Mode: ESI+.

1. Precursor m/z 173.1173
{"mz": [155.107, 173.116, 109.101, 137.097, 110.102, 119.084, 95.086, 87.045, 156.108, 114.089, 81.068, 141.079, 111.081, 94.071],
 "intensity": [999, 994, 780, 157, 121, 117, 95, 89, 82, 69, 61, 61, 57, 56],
 "label": ["C9H15O2+ (H2O lost)", "precursor", "C8H13+ (CH2O2 + H2O lost)", "C9H13O+ (2 H2O lost)", "", "", "C7H11+ (C2H6O3 lost)", "C4H7O2+ (C5H10O lost)", "", "", "", "", "C7H11O+ (C2H6O2 lost)", ""]}
-> Ion C9H17O3+, likely [M+H]+ of C9H16O3; structure open. Eluted at 5.6 min.

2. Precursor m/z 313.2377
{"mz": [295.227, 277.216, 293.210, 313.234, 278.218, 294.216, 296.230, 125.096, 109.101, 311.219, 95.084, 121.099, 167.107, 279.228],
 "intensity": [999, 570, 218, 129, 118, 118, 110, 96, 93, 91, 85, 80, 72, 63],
 "label": ["C18H31O3+ (H2O lost)", "C18H29O2+ (2 H2O lost)", "", "precursor", "", "", "", "C8H13O+", "C8H13+", "", "C7H11+", "", "C10H15O2+", ""]}
-> Ion C18H33O4+, likely [M+H]+ of C18H32O4; structure open. Eluted at 5.9 min.

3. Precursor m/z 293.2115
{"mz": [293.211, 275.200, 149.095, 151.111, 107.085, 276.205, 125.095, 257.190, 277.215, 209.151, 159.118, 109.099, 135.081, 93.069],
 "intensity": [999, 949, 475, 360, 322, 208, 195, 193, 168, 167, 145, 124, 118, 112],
 "label": ["precursor", "C18H27O2+ (H2O lost)", "C10H13O+", "C10H15O+", "C8H11+", "", "", "C18H25O+ (2 H2O lost)", "", "", "C12H15+", "", "C9H11O+", "C7H9+"]}
-> Composition C18H29O3+; not identified further. Eluted at 6.1 min.

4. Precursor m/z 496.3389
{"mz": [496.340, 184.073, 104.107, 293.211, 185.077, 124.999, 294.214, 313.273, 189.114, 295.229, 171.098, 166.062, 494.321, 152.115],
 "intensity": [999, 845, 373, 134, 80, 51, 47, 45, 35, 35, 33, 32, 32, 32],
 "label": ["precursor", "C5H15NO4P+", "C5H14NO+", "", "", "", "", "C19H37O3+", "", "", "", "", "", ""]}
-> Lipid: LPC 16:0 (C24H50NO7P, [M+H]+). Branching and the place of the chain on the backbone are not determined. Eluted at 6.1 min.

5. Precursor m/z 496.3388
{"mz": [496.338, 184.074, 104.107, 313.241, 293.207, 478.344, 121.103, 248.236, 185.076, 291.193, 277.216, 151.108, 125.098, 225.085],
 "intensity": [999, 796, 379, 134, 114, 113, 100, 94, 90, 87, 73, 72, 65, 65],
 "label": ["precursor", "C5H15NO4P+", "C5H14NO+", "C21H31NO+•", "", "", "", "", "", "", "", "", "", ""]}
-> [M+H]+ of LPC 16:0, C24H50NO7P (rule-based lipid annotation). Eluted at 6.2 min.

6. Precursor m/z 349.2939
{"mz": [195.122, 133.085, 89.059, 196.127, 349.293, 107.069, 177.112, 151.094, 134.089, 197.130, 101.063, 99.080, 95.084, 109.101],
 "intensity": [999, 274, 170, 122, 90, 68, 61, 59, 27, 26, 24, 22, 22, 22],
 "label": ["C8H19O5+", "", "", "", "precursor", "C4H11O3+", "", "", "", "", "", "", "", ""]}
-> Ion C19H41O5+, likely [M+H]+ of C19H40O5; structure open. Likely class: Organooxygen compounds. Eluted at 6.5 min.
Structure candidates for C19H40O5 [M+H]+, most likely first: 2-[2-[2-(2-undecoxyethoxy)ethoxy]ethoxy]ethanol, CCCCCCCCCCCOCCOCCOCCOCCO 0.07 | 2-[2-[2-(2-undecan-2-yloxyethoxy)ethoxy]ethoxy]ethanol, CCCCCCCCCC(C)OCCOCCOCCOCCO 0.06 | something else 0.87

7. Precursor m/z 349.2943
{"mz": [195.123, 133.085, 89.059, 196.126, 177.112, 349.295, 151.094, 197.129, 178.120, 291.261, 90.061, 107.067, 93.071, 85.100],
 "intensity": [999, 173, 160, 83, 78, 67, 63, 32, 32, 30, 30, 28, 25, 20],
 "label": ["C8H19O5+", "", "", "", "", "precursor", "", "", "", "", "", "", "", ""]}
-> Ion C19H41O5+, likely [M+H]+ of C19H40O5; structure open. Likely class: Organooxygen compounds. Eluted at 6.5 min.
Structure candidates for C19H40O5 [M+H]+, most likely first: 2-[2-[2-(2-undecoxyethoxy)ethoxy]ethoxy]ethanol, CCCCCCCCCCCOCCOCCOCCOCCO 0.07 | 2-[2-[2-(2-undecan-2-yloxyethoxy)ethoxy]ethoxy]ethanol, CCCCCCCCCC(C)OCCOCCOCCOCCO 0.06 | something else 0.87

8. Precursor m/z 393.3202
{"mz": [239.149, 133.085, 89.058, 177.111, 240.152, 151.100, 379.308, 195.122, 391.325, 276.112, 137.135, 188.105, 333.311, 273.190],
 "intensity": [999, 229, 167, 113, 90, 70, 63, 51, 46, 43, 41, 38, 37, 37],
 "label": ["C10H23O6+", "", "", "", "", "", "C20H43O6+ (CH2 lost)", "C8H19O5+", "", "", "", "", "", ""]}
-> Ion C21H45O6+, likely [M+H]+ of C21H44O6; structure open. Likely class: Organooxygen compounds. Eluted at 6.5 min.
Structure candidates for C21H44O6 [M+H]+, most likely first: 2-[2-[2-[2-(2-undecoxyethoxy)ethoxy]ethoxy]ethoxy]ethanol, CCCCCCCCCCCOCCOCCOCCOCCOCCO 0.18 | CCCCCCCCCC(C)OCCOCCOCCOCCOCCO 0.12 | something else 0.70

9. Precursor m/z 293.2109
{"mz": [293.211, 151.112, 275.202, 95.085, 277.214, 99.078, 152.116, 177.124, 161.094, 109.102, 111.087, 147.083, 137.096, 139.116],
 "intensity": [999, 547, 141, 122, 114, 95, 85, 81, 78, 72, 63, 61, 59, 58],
 "label": ["precursor", "C10H15O+", "C18H27O2+ (H2O lost)", "C7H11+", "", "", "", "", "", "C8H13+", "", "", "C9H13O+", ""]}
-> Composition C18H29O3+; not identified further. Eluted at 7.1 min.

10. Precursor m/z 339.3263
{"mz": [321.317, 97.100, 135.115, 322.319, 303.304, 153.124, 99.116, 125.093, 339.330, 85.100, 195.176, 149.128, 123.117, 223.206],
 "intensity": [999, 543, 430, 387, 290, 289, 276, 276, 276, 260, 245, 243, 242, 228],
 "label": ["C22H41O+ (H2O lost)", "C7H13+", "", "", "C22H39+ (2 H2O lost)", "", "", "", "precursor", "", "", "", "C9H15+", "C15H27O+"]}
-> Composition C22H43O2+; not identified further. Eluted at 7.9 min.

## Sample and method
Listed for the study as a whole: Homo sapiens, environmental samples
Instrument: maXis
Preparation in this study: Swab samples extracted and analysed by LC-MS/MS on a maXis QTOF instrument; samples run in 96-well plates.
Material: house floor surface
Dataset: Amazon skin and environmental samples
